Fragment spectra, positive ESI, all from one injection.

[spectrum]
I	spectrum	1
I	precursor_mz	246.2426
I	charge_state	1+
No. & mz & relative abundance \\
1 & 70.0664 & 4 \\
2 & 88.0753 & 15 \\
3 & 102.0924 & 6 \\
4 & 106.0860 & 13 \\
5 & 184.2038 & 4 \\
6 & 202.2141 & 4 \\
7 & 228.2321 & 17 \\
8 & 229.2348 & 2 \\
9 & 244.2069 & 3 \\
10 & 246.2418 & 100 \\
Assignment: The ion is C14H32NO2+. (p = 1.00). tR 5.1 min.
Annotated peaks: 246.2418 = C14H32NO2+ precursor | 228.2321 = C14H30NO+ loss of H2O

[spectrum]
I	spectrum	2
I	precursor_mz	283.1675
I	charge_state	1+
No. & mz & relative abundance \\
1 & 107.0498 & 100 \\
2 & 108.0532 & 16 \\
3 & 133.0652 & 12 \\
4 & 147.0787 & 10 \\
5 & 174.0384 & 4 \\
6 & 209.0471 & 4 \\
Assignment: The ion is C19H23O2+. (p = 1.00). tR 5.4 min.
Candidates for C19H24O3 [M+H-H2O]+, with the chance of each: Centrolobol, Oc1ccc(CCCCC(O)CCc2ccc(O)cc2)cc1, p=10% | something else, p=90%
Annotated peaks: 133.0652 = C9H9O+ loss of C10H14O | 107.0498 = C7H7O+ loss of C12H16O

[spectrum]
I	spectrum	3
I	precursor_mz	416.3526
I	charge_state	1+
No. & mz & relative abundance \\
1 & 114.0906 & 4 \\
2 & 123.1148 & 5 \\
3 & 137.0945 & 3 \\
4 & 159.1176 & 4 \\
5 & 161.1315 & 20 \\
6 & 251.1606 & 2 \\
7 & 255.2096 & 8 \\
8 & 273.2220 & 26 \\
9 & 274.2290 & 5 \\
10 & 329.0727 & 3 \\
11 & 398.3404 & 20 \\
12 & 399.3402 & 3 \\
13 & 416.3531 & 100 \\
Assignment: Level 3: C27H45NO2 | [M+H]+ | Tomatidine or isomer | CC1CCC2(NC1)OC1CC3C4CCC5CC(O)CCC5(C)C4CCC3(C)C1C2C. tR 5.6 min.
Annotated peaks: 416.3531 = C27H46NO2+ precursor | 398.3404 = C27H44NO+ loss of H2O | 273.2220 = C19H29O+ loss of C8H17NO | 255.2096 = C19H27+ loss of C8H19NO2 | 161.1315 = C12H17+ | 159.1176 = C12H15+ | 114.0906 = C6H12NO+

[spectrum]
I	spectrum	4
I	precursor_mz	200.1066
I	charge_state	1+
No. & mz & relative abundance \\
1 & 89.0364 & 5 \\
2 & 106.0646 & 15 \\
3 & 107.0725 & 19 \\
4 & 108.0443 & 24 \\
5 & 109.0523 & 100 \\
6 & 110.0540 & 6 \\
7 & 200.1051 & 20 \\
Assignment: Ion C13H14NO+, likely [M+H]+ of C13H13NO; structure open. (p = 1.00). tR 5.7 min.
Annotated peaks: 200.1051 = C13H14NO+ precursor | 109.0523 = C6H7NO+• | 108.0443 = C6H6NO+ loss of C7H8 | 107.0725 = C7H9N+• | 106.0646 = C7H8N+ loss of C6H6O

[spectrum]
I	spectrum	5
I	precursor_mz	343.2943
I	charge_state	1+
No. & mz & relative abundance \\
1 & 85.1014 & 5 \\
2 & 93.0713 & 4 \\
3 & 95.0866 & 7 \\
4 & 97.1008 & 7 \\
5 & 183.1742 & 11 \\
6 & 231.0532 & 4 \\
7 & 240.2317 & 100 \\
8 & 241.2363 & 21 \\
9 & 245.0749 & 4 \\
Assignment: The ion is C19H39N2O3+. (p = 1.00). tR 5.8 min.
Annotated peaks: 240.2317 = C15H30NO+ loss of C4H9NO2 | 183.1742 = C12H23O+ loss of C7H16N2O2 | 97.1008 = C7H13+ | 95.0866 = C7H11+ | 85.1014 = C6H13+

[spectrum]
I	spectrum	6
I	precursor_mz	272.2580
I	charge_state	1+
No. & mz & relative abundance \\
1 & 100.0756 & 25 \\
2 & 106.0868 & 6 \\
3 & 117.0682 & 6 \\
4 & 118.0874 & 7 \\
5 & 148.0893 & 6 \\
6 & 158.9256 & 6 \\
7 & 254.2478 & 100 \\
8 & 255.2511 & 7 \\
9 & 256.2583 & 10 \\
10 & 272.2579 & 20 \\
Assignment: Ion C16H34NO2+, likely [M+H]+ of C16H33NO2; structure open. (p = 0.79). tR 5.9 min.
Candidates for C16H33NO2 [M+H]+, with the chance of each: CCCCCCCCCCCCN1CCOC(O)C1 (in silico), p=11% | something else, p=89%
Annotated peaks: 272.2579 = C16H34NO2+ precursor | 254.2478 = C16H32NO+ loss of H2O | 118.0874 = C5H12NO2+ loss of C11H22 | 106.0868 = C4H12NO2+ loss of C12H22 | 100.0756 = C5H10NO+ loss of C11H24O

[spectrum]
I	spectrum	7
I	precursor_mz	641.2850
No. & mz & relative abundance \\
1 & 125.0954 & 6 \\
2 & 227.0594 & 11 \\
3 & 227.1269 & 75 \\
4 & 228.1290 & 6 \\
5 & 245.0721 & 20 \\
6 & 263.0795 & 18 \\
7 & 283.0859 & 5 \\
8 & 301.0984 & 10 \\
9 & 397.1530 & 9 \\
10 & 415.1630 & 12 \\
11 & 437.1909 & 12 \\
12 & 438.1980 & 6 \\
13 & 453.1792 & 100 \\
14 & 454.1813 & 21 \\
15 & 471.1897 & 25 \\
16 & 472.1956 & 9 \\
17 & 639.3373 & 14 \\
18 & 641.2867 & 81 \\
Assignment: Unassigned. tR 6.4 min.

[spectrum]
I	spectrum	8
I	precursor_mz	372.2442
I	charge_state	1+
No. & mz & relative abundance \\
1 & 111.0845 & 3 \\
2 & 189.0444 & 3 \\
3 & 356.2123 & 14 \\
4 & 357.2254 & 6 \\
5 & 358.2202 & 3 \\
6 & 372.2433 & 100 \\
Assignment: The ion is C25H30N3+. (p = 0.93). tR 6.5 min.
Annotated peaks: 372.2433 = C25H30N3+ precursor | 356.2123 = C24H26N3+ loss of CH4

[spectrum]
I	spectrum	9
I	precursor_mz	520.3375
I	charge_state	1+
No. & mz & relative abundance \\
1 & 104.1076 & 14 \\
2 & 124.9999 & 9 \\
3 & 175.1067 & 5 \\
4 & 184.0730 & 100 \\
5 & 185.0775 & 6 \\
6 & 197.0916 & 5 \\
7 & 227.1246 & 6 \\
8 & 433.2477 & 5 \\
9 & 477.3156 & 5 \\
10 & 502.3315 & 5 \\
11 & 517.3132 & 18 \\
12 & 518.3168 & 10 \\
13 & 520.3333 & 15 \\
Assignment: [M+H]+ of LPC 18:2, C26H50NO7P (rule-based lipid annotation). tR 6.8 min.
Annotated peaks: 502.3315 = C26H49NO6P+ loss of H2O | 184.0730 = C5H15NO4P+ | 124.9999 = C2H6O4P+ | 104.1076 = C5H14NO+

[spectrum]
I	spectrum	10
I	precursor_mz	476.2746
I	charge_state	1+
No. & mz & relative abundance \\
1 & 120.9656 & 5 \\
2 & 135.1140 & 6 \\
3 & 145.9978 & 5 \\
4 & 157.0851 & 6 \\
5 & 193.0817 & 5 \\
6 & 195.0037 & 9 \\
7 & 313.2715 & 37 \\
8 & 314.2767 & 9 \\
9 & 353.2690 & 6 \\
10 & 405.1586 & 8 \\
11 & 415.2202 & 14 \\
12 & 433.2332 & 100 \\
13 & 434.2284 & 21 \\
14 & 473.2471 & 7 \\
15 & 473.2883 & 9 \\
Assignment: Tentative: LPE 16:0 (C21H44NO7P, [M+Na]+). tR 7.0 min.
Annotated peaks: 433.2332 = C19H39NaO7P+ loss of C2H5N | 415.2202 = C19H37NaO6P+ loss of C2H7NO | 313.2715 = C19H37O3+ loss of C2H7NNaO4P | 195.0037 = C3H9NaO6P+ | 145.9978 = C2H6NNaO3P+

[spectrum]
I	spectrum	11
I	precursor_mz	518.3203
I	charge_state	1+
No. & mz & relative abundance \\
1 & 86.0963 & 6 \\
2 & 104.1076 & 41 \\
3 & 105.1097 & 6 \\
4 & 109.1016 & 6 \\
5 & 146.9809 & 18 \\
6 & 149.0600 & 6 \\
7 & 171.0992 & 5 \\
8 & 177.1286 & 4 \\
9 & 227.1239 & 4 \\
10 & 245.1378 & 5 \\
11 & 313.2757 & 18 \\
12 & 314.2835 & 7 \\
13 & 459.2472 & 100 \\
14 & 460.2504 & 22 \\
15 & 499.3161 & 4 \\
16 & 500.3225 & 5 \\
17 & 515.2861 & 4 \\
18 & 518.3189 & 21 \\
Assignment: C24H50NO7P, [M+Na]+: LPC 16:0 or an isomer (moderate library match). tR 7.0 min.
Annotated peaks: 518.3189 = C24H50NNaO7P+ precursor | 459.2472 = C21H41NaO7P+ loss of C3H9N | 313.2757 = C19H37O3+ | 146.9809 = C2H5NaO4P+ | 109.1016 = C8H13+ | 104.1076 = C5H14NO+ | 86.0963 = C5H12N+

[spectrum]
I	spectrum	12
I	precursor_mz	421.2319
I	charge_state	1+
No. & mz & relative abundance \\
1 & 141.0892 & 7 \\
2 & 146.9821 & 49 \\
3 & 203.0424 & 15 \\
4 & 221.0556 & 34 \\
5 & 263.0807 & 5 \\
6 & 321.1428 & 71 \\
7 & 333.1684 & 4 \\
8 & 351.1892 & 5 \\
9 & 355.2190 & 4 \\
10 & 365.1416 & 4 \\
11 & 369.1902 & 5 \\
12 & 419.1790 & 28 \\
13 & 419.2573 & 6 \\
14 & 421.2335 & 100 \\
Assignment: Ion C18H39NaO7P+, likely [M+Na]+ of C18H39O7P; structure open. (p = 0.97). tR 7.4 min.
Candidates for C18H39O7P [M+Na]+, with the chance of each: Tri(butoxyethyl)phosphate, CCCCOCCOP(=O)(OCCOCCCC)OCCOCCCC, p=17% | something else, p=83%
Annotated peaks: 421.2335 = C18H39NaO7P+ precursor | 351.1892 = C14H33NaO6P+ loss of C4H6O | 321.1428 = C12H27NaO6P+ loss of C6H12O | 146.9821 = C2H5NaO4P+ | 141.0892 = C6H14NaO2+

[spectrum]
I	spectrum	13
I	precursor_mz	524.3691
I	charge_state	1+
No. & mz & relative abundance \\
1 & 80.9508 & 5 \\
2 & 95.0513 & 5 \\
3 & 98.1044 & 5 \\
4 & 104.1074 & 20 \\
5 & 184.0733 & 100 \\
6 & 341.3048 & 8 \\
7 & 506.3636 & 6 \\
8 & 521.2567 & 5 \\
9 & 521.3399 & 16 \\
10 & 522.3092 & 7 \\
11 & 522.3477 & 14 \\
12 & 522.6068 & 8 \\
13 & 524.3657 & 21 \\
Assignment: [M+H]+ of LPC 18:0, C26H54NO7P (rule-based lipid annotation). The spectrum gives chain length, not branching or attachment site. tR 7.7 min.
Annotated peaks: 524.3657 = C26H55NO7P+ precursor | 506.3636 = C26H53NO6P+ loss of H2O | 341.3048 = C21H41O3+ loss of C5H14NO4P | 184.0733 = C5H15NO4P+ | 104.1074 = C5H14NO+

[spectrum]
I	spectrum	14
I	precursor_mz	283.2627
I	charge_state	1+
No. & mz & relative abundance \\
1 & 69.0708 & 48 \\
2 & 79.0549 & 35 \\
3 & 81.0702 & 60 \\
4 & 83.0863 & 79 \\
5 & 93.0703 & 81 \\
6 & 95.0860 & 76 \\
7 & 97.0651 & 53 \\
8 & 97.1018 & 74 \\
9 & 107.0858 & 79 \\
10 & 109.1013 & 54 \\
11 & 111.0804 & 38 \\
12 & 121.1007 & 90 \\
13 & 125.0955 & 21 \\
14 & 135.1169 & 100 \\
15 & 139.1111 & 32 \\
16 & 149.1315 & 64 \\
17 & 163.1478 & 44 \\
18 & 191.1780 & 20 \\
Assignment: The ion is C18H35O2+. Likely class: Fatty Acyls. (p = 1.00). tR 7.7 min.
Annotated peaks: 149.1315 = C11H17+ loss of C7H18O2 | 139.1111 = C9H15O+ loss of C9H20O | 135.1169 = C10H15+ loss of C8H20O2 | 125.0955 = C8H13O+ loss of C10H22O | 121.1007 = C9H13+ loss of C9H22O2 | 111.0804 = C7H11O+ loss of C11H24O | 109.1013 = C8H13+ loss of C10H22O2 | 107.0858 = C8H11+ loss of C10H24O2 | 97.1018 = C7H13+ loss of C11H22O2 | 97.0651 = C6H9O+ loss of C12H26O | 95.0860 = C7H11+ loss of C11H24O2 | 93.0703 = C7H9+ loss of C11H26O2 | 83.0863 = C6H11+ | 81.0702 = C6H9+ | 79.0549 = C6H7+ | 69.0708 = C5H9+

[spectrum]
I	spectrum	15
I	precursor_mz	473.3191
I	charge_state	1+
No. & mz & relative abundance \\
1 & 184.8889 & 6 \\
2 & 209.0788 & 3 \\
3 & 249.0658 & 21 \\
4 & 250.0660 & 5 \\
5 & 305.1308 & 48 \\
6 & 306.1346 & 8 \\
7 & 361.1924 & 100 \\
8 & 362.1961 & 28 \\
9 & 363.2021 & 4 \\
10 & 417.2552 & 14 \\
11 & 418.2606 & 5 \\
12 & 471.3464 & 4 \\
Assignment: Ion C29H46O3P+, likely [M+H]+ of C29H45O3P; structure open. (p = 0.94). tR 9.8 min.
Candidates for C29H45O3P [M+H]+, with the chance of each: CC(C)(C)c1ccc(OP(C)(=O)Oc2ccc(C(C)(C)C)cc2C(C)(C)C)c(C(C)(C)C)c1, p=25% | bis(2,4-ditert-butylphenyl) methyl phosphite, COP(Oc1ccc(C(C)(C)C)cc1C(C)(C)C)Oc1ccc(C(C)(C)C)cc1C(C)(C)C, p=14% | Cc1cc(C(C)(C)C)c(OP(O)Oc2ccc(C(C)(C)C)cc2C(C)(C)C)c(C(C)(C)C)c1, p=11% | something else, p=50%
Annotated peaks: 417.2552 = C25H38O3P+ loss of C4H8 | 361.1924 = C21H30O3P+ loss of C8H16 | 305.1308 = C17H22O3P+ loss of C12H24 | 249.0658 = C13H14O3P+

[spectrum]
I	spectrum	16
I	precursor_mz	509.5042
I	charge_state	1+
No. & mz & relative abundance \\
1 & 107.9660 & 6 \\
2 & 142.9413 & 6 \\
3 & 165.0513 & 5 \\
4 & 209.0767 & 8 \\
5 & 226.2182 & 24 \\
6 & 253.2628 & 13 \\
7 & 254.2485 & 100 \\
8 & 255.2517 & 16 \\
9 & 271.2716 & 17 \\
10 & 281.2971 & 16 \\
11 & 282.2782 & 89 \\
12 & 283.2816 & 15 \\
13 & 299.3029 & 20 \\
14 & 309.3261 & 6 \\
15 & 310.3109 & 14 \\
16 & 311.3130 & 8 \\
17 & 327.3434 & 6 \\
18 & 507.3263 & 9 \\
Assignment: Ion C32H65N2O2+, likely [M+H]+ of C32H64N2O2; structure open. (p = 0.94). tR 11.2 min.
Candidates for C32H64N2O2 [M+H]+, with the chance of each: N-[2-(tetradecanoylamino)ethyl]hexadecanamide, CCCCCCCCCCCCCCCC(=O)NCCNC(=O)CCCCCCCCCCCCC, p=50% | something else, p=50%
Annotated peaks: 310.3109 = C20H40NO+ loss of C12H25NO | 309.3261 = C20H41N2+ | 282.2782 = C18H36NO+ | 281.2971 = C18H37N2+ | 254.2485 = C16H32NO+ | 253.2628 = C16H33N2+ | 226.2182 = C14H28NO+

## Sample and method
Organism: Homo sapiens
Acquired on: maXis
Study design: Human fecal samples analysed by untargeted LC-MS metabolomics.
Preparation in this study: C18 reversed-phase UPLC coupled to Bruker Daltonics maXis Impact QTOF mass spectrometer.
This injection: method: C18 reversed-phase UPLC, Bruker maXis Impact QTOF; material: feces
Data set: ONR - Human- QTOF
Tags: human, fecal
Repository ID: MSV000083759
